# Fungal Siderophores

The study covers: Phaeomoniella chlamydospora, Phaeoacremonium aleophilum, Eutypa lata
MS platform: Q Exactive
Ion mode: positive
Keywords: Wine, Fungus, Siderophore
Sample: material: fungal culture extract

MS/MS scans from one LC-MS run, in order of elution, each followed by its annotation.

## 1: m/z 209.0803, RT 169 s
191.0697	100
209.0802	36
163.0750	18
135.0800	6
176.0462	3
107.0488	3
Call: C11H13O4+; most likely C11H12O4 as [M+H]+. No structure assigned. Estimated probability 0.95.
Peaks:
  135.0800 = C9H11O+ (C2H2O3 lost)
  163.0750 = C10H11O2+ (CH2O2 lost)
  191.0697 = C11H11O3+ (H2O lost)
  209.0802 = C11H13O4+ (precursor)

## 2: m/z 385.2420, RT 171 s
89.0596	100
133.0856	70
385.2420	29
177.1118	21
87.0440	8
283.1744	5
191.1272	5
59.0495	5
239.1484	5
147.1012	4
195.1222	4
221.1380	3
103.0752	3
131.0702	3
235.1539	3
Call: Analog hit: Nonaethylene glycol | OCCOCCOCCOCCOCCOCCOCCOCCOCCO | [M+H]+ | delta -30.0106 | -CH2O. Formula C17H36O9, [M+H]+. The scaffold is a hypothesis.
Peaks:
  59.0495 = C3H7O+
  87.0440 = C4H7O2+
  89.0596 = C4H9O2+
  103.0752 = C5H11O2+
  131.0702 = C6H11O3+
  147.1012 = C7H15O3+
  191.1272 = C9H19O4+
  195.1222 = C8H19O5+
  221.1380 = C10H21O5+
  235.1539 = C11H23O5+
  239.1484 = C10H23O6+
  283.1744 = C12H27O7+
  385.2420 = C17H37O9+ (precursor)

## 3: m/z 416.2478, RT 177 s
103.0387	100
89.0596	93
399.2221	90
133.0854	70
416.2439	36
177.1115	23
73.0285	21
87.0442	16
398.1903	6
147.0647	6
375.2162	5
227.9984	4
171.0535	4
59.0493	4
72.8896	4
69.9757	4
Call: C17H38NO10+; most likely C17H34O10 as [M+NH4]+. No structure assigned. Estimated probability 0.90.
Candidates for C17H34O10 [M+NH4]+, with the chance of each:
  COC(=O)COCCOCCOCCOCCOCCOCCOCCO: 37%
  O=C(O)CCOCCOCCOCCOCCOCCOCCOCCO: 7%
  none of these: 56%
Peaks:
  59.0493 = C3H7O+
  73.0285 = C3H5O2+
  87.0442 = C4H7O2+
  89.0596 = C4H9O2+
  103.0387 = C4H7O3+
  147.0647 = C6H11O4+
  399.2221 = C17H35O10+ (NH3 lost)
  416.2439 = C17H38NO10+ (precursor)

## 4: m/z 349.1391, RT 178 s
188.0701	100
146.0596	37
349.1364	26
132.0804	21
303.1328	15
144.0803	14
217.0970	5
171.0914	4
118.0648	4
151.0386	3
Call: C17H21N2O6+; most likely C17H20N2O6 as [M+H]+. No structure assigned. Estimated probability 0.91.
Peaks:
  132.0804 = C9H10N+
  144.0803 = C10H10N+
  146.0596 = C9H8NO+
  171.0914 = C11H11N2+
  188.0701 = C11H10NO2+
  217.0970 = C12H13N2O2+
  303.1328 = C16H19N2O4+ (CH2O2 lost)
  349.1364 = C17H21N2O6+ (precursor)

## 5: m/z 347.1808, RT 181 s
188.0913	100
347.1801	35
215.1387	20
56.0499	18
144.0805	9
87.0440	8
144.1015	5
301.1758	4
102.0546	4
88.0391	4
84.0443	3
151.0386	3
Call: C15H27N2O7+; most likely C15H26N2O7 as [M+H]+. No structure assigned. Estimated probability 0.93.
Peaks:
  56.0499 = C3H6N+
  87.0440 = C4H7O2+
  144.0805 = C10H10N+
  144.1015 = C7H14NO2+
  188.0913 = C8H14NO4+
  215.1387 = C10H19N2O3+
  347.1801 = C15H27N2O7+ (precursor)

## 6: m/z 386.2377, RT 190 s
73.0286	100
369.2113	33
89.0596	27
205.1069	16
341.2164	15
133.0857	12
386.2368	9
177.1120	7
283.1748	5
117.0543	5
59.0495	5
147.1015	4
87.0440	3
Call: C16H36NO9+; most likely C16H32O9 as [M+NH4]+. No structure assigned. Class: Carboxylic acids and derivatives. Estimated probability 0.98.
Candidates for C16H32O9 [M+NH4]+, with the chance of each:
  COCCOCCOCCOCCOCCOCCOCCOC=O: 43%
  none of these: 57%
Peaks:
  59.0495 = C3H7O+
  73.0286 = C3H5O2+
  89.0596 = C4H9O2+
  117.0543 = C5H9O3+
  147.1015 = C7H15O3+
  205.1069 = C9H17O5+
  283.1748 = C12H27O7+
  341.2164 = C15H33O8+ (CH3NO lost)
  369.2113 = C16H33O9+ (NH3 lost)
  386.2368 = C16H36NO9+ (precursor)

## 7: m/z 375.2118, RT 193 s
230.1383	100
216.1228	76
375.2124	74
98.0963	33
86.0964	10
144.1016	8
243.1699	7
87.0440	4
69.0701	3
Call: C17H31N2O7+; most likely C17H30N2O7 as [M+H]+. No structure assigned. Class: Carboxylic acids and derivatives. Estimated probability 0.97.
Peaks:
  86.0964 = C5H12N+
  98.0963 = C6H12N+
  144.1016 = C7H14NO2+
  216.1228 = C10H18NO4+
  230.1383 = C11H20NO4+
  243.1699 = C12H23N2O3+
  375.2124 = C17H31N2O7+ (precursor)

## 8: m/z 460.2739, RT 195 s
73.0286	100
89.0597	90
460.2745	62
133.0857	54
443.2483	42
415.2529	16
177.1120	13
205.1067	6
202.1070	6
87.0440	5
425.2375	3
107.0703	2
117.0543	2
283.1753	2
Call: C19H42NO11+; most likely C19H38O11 as [M+NH4]+. No structure assigned. Estimated probability 0.96.
Candidates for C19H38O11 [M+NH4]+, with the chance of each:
  O=COCCOCCOCCOCCOCCOCCOCCOCCOCCO (in silico): 21%
  none of these: 79%
Peaks:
  73.0286 = C3H5O2+
  87.0440 = C4H7O2+
  89.0597 = C4H9O2+
  202.1070 = C9H16NO4+
  205.1067 = C9H17O5+
  415.2529 = C18H39O10+ (CH3NO lost)
  443.2483 = C19H39O11+ (NH3 lost)
  460.2745 = C19H42NO11+ (precursor)

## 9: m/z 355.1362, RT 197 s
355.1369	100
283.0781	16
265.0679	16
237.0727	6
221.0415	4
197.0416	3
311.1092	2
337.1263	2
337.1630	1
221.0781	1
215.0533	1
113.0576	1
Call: C15H24NaO8+; most likely C15H24O8 as [M+Na]+. No structure assigned. Estimated probability 0.92.
Peaks:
  113.0576 = C4H10NaO2+
  197.0416 = C7H10NaO5+
  221.0415 = C9H10NaO5+
  221.0781 = C10H14NaO4+
  237.0727 = C10H14NaO5+
  265.0679 = C11H14NaO6+ (C4H10O2 lost)
  283.0781 = C11H16NaO7+ (C4H8O lost)
  311.1092 = C13H20NaO7+ (C2H4O lost)
  337.1263 = C15H22NaO7+ (H2O lost)
  355.1369 = C15H24NaO8+ (precursor)

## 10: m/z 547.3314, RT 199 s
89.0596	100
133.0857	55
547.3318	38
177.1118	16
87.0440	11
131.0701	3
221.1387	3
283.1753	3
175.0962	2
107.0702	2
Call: Composition C24H51O13+; not identified further. Estimated probability 0.99.
Peaks:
  87.0440 = C4H7O2+
  89.0596 = C4H9O2+
  547.3318 = C24H51O13+ (precursor)

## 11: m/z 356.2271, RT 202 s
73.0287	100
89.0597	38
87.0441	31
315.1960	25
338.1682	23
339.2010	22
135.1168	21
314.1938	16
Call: Ion C15H34NO8+; neutral C15H30O8, RDBE 1; structure open.
Peaks:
  73.0287 = C3H5O2+
  87.0441 = C4H7O2+
  89.0597 = C4H9O2+
  135.1168 = C10H15+
  339.2010 = C15H31O8+ (NH3 lost)

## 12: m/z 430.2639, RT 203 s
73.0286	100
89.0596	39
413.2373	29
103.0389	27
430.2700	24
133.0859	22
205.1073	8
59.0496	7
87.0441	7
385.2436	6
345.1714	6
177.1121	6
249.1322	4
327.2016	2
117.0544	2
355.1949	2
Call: C18H40NO10+; most likely C18H36O10 as [M+NH4]+. No structure assigned. Estimated probability 0.90.
Candidates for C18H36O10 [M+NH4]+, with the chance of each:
  COCCOCCOCCOCCOCCOCCOCCOCCOC=O: 18%
  none of these: 82%
Peaks:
  59.0496 = C3H7O+
  73.0286 = C3H5O2+
  87.0441 = C4H7O2+
  89.0596 = C4H9O2+
  103.0389 = C4H7O3+
  205.1073 = C9H17O5+
  385.2436 = C17H37O9+ (CH3NO lost)
  413.2373 = C18H37O10+ (NH3 lost)
